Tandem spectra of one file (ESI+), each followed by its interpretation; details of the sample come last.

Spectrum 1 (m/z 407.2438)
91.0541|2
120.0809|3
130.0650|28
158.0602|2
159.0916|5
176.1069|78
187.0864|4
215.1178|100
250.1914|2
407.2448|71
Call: Formula only (level 4): C24H30N4O2, [M+H]+. Retention 207 s.
Fragment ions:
  130.0650: C9H8N+
  159.0916: C10H11N2+
  176.1069: C11H14NO+
  215.1178: C13H15N2O+
  407.2448: precursor

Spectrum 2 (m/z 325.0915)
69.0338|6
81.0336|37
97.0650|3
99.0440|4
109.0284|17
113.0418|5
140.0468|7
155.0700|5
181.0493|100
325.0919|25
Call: The ion is C15H17O8+. Estimated probability 0.97. Retention 208 s.
Ranked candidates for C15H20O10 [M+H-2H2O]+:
  COc1cc(C(=O)OCC2OC(O)C(O)C(O)C2O)cc(OC)c1O (16%)
  not listed (84%)
Fragment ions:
  69.0338: C4H5O+
  81.0336: C5H5O+
  99.0440: C5H7O2+
  109.0284: C6H5O2+
  155.0700: C8H11O3+
  181.0493: C9H9O4+
  325.0919: precursor

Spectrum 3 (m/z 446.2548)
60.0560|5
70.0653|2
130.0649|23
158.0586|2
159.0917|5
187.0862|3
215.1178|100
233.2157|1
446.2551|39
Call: The ion is C26H32N5O2+. Likely class: Indoles and derivatives. Estimated probability 0.97. Retention 215 s.
Fragment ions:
  130.0649: C9H8N+
  159.0917: C10H11N2+
  215.1178: C13H15N2O+
  446.2551: precursor

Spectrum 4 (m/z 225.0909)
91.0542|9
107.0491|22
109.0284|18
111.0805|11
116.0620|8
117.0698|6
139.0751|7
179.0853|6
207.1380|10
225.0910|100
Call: The ion is C15H13O2+. Estimated probability 1.00. Retention 218 s.
Fragment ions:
  91.0542: C7H7+
  107.0491: C7H7O+
  109.0284: C6H5O2+
  116.0620: C9H8+•
  117.0698: C9H9+
  179.0853: C14H11+ loss of CH2O2
  225.0910: precursor

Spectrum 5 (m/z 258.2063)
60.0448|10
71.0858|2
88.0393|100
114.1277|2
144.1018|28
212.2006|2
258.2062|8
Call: C14H28NO3+; most likely C14H27NO3 as [M+H]+. No structure assigned. Likely class: Carboxylic acids and derivatives. Estimated probability 0.91. Retention 223 s.
Fragment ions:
  60.0448: C2H6NO+
  88.0393: C3H6NO2+
  144.1018: C7H14NO2+
  258.2062: precursor

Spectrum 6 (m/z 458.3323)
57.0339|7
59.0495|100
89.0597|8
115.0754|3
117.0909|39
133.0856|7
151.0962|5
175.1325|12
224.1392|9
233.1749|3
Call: C21H48NO9+; most likely C21H44O9 as [M+NH4]+. No structure assigned. Estimated probability 0.97. Retention 224 s.
Ranked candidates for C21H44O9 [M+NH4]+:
  CC(CO)OCC(C)OCC(C)OCC(C)OCC(C)OCCOCCOCCO (in silico) (16%)
  CC(CO)OCC(C)OCC(C)OCC(C)OCC(C)OCC(C)OCC(O)CO (6%)
  not listed (78%)
Fragment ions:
  57.0339: C3H5O+
  59.0495: C3H7O+
  89.0597: C4H9O2+
  117.0909: C6H13O2+
  133.0856: C6H13O3+
  151.0962: C6H15O4+
  175.1325: C9H19O3+

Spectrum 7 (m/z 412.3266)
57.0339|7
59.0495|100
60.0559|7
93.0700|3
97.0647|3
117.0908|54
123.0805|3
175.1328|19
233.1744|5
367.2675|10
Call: C20H46NO7+; most likely C20H42O7 as [M+NH4]+. No structure assigned. Estimated probability 0.96. Retention 231 s.
Ranked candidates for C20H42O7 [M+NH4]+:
  CCOC(C)COC(C)COC(C)COC(C)COC(C)COC(C)CO (24%)
  CCOCC(C)OCC(C)OCC(C)OCC(C)OCC(C)OCC(C)O (20%)
  not listed (56%)
Fragment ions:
  57.0339: C3H5O+
  59.0495: C3H7O+
  117.0908: C6H13O2+
  175.1328: C9H19O3+

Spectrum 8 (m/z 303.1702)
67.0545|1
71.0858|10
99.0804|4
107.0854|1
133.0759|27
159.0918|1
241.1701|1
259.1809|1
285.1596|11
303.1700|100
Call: Ion formula probably C17H23N2O3+. Estimated probability 0.68. Retention 231 s.
Fragment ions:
  71.0858: C5H11+
  99.0804: C6H11O+
  133.0759: C8H9N2+
  259.1809: C16H23N2O+ loss of CO2
  285.1596: C17H21N2O2+ loss of H2O
  303.1700: precursor

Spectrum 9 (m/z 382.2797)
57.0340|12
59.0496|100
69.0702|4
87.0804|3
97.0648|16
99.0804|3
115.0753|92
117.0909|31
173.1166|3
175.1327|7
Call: C18H40NO7+; most likely C18H36O7 as [M+NH4]+. No structure assigned. Estimated probability 0.98. Retention 235 s.
Fragment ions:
  57.0340: C3H5O+
  59.0496: C3H7O+
  69.0702: C5H9+
  97.0648: C6H9O+
  115.0753: C6H11O2+
  117.0909: C6H13O2+
  175.1327: C9H19O3+

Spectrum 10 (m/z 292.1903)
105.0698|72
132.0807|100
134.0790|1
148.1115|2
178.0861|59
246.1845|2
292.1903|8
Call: C17H26NO3+; most likely C17H25NO3 as [M+H]+. No structure assigned. Estimated probability 0.99. Retention 238 s.
Ranked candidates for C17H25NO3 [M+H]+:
  CCCCCC(=O)CC(NCCc1ccccc1)C(=O)O (in silico) (21%)
  not listed (79%)
Fragment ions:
  105.0698: C8H9+
  132.0807: C9H10N+
  178.0861: C10H12NO2+
  292.1903: precursor

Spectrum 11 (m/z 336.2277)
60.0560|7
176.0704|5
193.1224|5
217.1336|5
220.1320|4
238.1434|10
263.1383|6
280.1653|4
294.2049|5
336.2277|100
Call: C18H30N3O3+; most likely C18H29N3O3 as [M+H]+. No structure assigned. Estimated probability 0.81. Retention 239 s.
Fragment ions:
  176.0704: C10H10NO2+
  193.1224: C12H17O2+
  217.1336: C13H17N2O+
  238.1434: C13H20NO3+ loss of C5H10N2
  263.1383: C14H19N2O3+ loss of C4H11N
  280.1653: C14H22N3O3+ loss of C4H8
  336.2277: precursor

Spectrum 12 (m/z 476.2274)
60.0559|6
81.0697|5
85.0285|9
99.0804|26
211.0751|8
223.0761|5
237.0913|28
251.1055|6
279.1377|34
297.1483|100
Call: C25H34NO8+; most likely C25H30O8 as [M+NH4]+. No structure assigned. Estimated probability 0.98. Retention 240 s.
Ranked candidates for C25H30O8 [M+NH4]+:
  O=C1CCCCc2ccc(O)c(c2)-c2cc(ccc2OC2OC(CO)C(O)C(O)C2O)CC1 (14%)
  O=C1CCCCc2ccc(OC3OC(CO)C(O)C(O)C3O)c(c2)Oc2ccc(cc2)CC1 (11%)
  not listed (75%)
Fragment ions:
  81.0697: C6H9+
  85.0285: C4H5O2+
  99.0804: C6H11O+
  211.0751: C14H11O2+
  223.0761: C15H11O2+
  237.0913: C16H13O2+
  251.1055: C17H15O2+
  279.1377: C19H19O2+
  297.1483: C19H21O3+

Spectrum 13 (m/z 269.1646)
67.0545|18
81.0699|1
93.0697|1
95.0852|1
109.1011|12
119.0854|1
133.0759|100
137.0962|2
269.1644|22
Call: C17H21N2O+; most likely C17H20N2O as [M+H]+. No structure assigned. Estimated probability 0.71. Retention 241 s.
Fragment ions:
  67.0545: C5H7+
  109.1011: C8H13+
  133.0759: C8H9N2+
  269.1644: precursor

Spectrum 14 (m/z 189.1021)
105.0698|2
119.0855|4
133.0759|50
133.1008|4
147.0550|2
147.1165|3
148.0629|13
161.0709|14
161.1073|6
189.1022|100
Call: C11H13N2O+; most likely C11H12N2O as [M+H]+. No structure assigned. Estimated probability 0.74. Retention 243 s.
Ranked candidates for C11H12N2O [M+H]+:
  1-methyl-3-prop-2-enylbenzimidazol-2-one, C=CCn1c(=O)n(C)c2ccccc21 (10%)
  not listed (90%)
Fragment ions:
  105.0698: C8H9+ loss of C3H4N2O
  119.0855: C9H11+ loss of C2H2N2O
  133.0759: C8H9N2+ loss of C3H4O
  133.1008: C10H13+ loss of CN2O
  147.0550: C8H7N2O+ loss of C3H6
  148.0629: C8H8N2O+•
  161.0709: C9H9N2O+ loss of C2H4
  161.1073: C10H13N2+ loss of CO
  189.1022: precursor

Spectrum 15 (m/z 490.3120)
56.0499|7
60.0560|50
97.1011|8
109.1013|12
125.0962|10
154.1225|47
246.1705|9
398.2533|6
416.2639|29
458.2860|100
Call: C23H44N3O8+; most likely C23H43N3O8 as [M+H]+. No structure assigned. Estimated probability 0.93. Retention 246 s.
Fragment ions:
  56.0499: C3H6N+
  97.1011: C7H13+
  109.1013: C8H13+
  125.0962: C8H13O+
  154.1225: C9H16NO+
  246.1705: C12H24NO4+
  398.2533: C21H36NO6+ loss of C2H8N2O2
  416.2639: C21H38NO7+ loss of C2H6N2O
  458.2860: C22H40N3O7+ loss of CH4O

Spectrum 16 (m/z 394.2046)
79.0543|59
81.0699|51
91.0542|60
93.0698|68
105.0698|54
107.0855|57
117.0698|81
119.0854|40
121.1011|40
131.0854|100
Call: The ion is C21H32NO4S+. Estimated probability 0.98. Retention 250 s.
Fragment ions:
  79.0543: C6H7+
  81.0699: C6H9+
  91.0542: C7H7+
  93.0698: C7H9+
  105.0698: C8H9+
  107.0855: C8H11+
  117.0698: C9H9+
  119.0854: C9H11+
  121.1011: C9H13+
  131.0854: C10H11+

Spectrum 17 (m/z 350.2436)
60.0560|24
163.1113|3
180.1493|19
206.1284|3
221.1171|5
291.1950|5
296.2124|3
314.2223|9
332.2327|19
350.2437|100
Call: C19H32N3O3+; most likely C19H31N3O3 as [M+H]+. No structure assigned. Estimated probability 0.88. Retention 256 s.
Fragment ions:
  163.1113: C11H15O+
  180.1493: C10H18N3+
  206.1284: C11H16N3O+
  221.1171: C13H17O3+
  291.1950: C18H27O3+ loss of CH5N3
  296.2124: C19H26N3+ loss of 3 H2O
  314.2223: C19H28N3O+ loss of 2 H2O
  332.2327: C19H30N3O2+ loss of H2O
  350.2437: precursor

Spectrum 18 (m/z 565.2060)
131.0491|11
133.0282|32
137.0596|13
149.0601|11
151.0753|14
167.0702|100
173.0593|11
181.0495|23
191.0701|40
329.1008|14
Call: The ion is C31H33O10+. Estimated probability 0.93. Retention 258 s.
Fragment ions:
  131.0491: C9H7O+
  133.0282: C8H5O2+
  137.0596: C8H9O2+
  149.0601: C9H9O2+
  151.0753: C9H11O2+
  167.0702: C9H11O3+
  173.0593: C11H9O2+
  181.0495: C9H9O4+
  191.0701: C11H11O3+
  329.1008: C18H17O6+

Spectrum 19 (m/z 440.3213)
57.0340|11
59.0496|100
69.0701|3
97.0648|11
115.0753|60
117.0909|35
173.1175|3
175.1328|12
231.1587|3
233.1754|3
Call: C21H46NO8+; most likely C21H42O8 as [M+NH4]+. No structure assigned. Likely class: Organooxygen compounds. Estimated probability 1.00. Retention 260 s.
Ranked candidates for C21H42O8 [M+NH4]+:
  CC(O)COC(C)COC(C)COC(C)COC(C)COC(C)COCC1CO1 (in silico) (10%)
  CC(=O)COC(C)COC(C)COC(C)COC(C)COC(C)COC(C)CO (in silico) (3%)
  not listed (87%)
Fragment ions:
  57.0340: C3H5O+
  59.0496: C3H7O+
  97.0648: C6H9O+
  115.0753: C6H11O2+
  117.0909: C6H13O2+
  175.1328: C9H19O3+

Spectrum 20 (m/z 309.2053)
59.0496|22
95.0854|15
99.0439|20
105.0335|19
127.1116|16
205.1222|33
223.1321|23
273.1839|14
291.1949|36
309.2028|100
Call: No confident match or formula. Retention 262 s.

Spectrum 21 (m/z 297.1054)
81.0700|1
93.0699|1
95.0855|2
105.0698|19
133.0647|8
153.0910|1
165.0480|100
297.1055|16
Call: Ion formula probably C17H17N2OS+. Estimated probability 0.89. Retention 269 s.
Fragment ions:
  105.0698: C8H9+
  133.0647: C9H9O+
  165.0480: C8H9N2S+
  297.1055: precursor

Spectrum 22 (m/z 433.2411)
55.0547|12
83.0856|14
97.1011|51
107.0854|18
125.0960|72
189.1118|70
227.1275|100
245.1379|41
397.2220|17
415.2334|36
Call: Ion formula probably C21H37O9+. Retention 279 s.
Fragment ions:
  55.0547: C4H7+
  83.0856: C6H11+
  97.1011: C7H13+
  107.0854: C8H11+
  125.0960: C8H13O+
  189.1118: C9H17O4+
  227.1275: C12H19O4+
  245.1379: C12H21O5+
  397.2220: C21H33O7+ loss of 2 H2O
  415.2334: C21H35O8+ loss of H2O

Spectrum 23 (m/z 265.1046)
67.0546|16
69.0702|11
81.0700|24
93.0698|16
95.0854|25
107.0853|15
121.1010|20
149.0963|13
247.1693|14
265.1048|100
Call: C12H18NaO5+; most likely C12H18O5 as [M+Na]+. No structure assigned. Estimated probability 0.90. Retention 282 s.
Fragment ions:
  67.0546: C5H7+
  69.0702: C5H9+
  81.0700: C6H9+
  93.0698: C7H9+
  95.0854: C7H11+
  107.0853: C8H11+
  121.1010: C9H13+
  149.0963: C10H13O+
  265.1048: precursor

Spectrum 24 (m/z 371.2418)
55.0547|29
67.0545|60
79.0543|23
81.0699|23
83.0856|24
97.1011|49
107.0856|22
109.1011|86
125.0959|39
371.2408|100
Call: C20H35O6+; most likely C20H34O6 as [M+H]+. No structure assigned. Estimated probability 0.79. Retention 287 s.
Fragment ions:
  55.0547: C4H7+
  67.0545: C5H7+
  79.0543: C6H7+
  81.0699: C6H9+
  83.0856: C6H11+
  97.1011: C7H13+
  107.0856: C8H11+
  109.1011: C8H13+
  125.0959: C8H13O+
  371.2408: precursor

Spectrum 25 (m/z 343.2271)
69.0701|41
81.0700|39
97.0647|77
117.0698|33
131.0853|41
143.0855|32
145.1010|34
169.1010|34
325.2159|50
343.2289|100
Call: Unknown. Retention 290 s.

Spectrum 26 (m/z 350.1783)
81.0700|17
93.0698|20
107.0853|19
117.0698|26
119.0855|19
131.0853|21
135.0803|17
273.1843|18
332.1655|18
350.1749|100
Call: Unknown. Retention 292 s.

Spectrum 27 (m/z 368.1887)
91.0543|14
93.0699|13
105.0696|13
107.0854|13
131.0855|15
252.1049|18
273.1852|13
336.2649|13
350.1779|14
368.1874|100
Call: The ion is C19H30NO4S+. Estimated probability 0.97. Retention 293 s.
Fragment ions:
  91.0543: C7H7+
  93.0699: C7H9+
  105.0696: C8H9+
  107.0854: C8H11+
  131.0855: C10H11+
  252.1049: C13H18NO2S+
  273.1852: C18H25O2+ loss of CH5NO2S
  350.1779: C19H28NO3S+ loss of H2O
  368.1874: precursor

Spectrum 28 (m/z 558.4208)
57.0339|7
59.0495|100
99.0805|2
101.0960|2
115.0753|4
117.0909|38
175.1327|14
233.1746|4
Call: PPG (9), CC(O)COC(C)COC(C)COC(C)COC(C)COC(C)COC(C)COC(C)COC(C)CO; C27H56O10, [M+NH4]+. No standard was run. Estimated probability 0.97. Retention 295 s.
Ranked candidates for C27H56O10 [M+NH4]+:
  PPG (9), CC(O)COC(C)COC(C)COC(C)COC(C)COC(C)COC(C)COC(C)COC(C)CO (97%)
  not listed (3%)
Fragment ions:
  57.0339: C3H5O+
  59.0495: C3H7O+
  117.0909: C6H13O2+
  175.1327: C9H19O3+

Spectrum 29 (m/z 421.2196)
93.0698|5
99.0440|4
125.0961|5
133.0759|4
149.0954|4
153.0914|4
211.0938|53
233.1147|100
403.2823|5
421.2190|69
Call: C21H34NaO7+; most likely C21H34O7 as [M+Na]+. No structure assigned. Estimated probability 0.94. Retention 295 s.
Fragment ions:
  93.0698: C7H9+
  125.0961: C8H13O+
  211.0938: C9H16NaO4+
  233.1147: C12H18NaO3+
  421.2190: precursor

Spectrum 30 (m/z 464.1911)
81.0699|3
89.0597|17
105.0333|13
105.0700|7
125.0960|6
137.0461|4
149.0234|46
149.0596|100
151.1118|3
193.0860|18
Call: The ion is C23H30NO9+. Estimated probability 1.00. Retention 297 s.
Fragment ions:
  89.0597: C4H9O2+
  105.0333: C7H5O+
  105.0700: C8H9+
  125.0960: C8H13O+
  149.0234: C8H5O3+
  149.0596: C9H9O2+
  193.0860: C11H13O3+

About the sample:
Source given for the study: environmental samples
Acquired on: Q Exactive
Method: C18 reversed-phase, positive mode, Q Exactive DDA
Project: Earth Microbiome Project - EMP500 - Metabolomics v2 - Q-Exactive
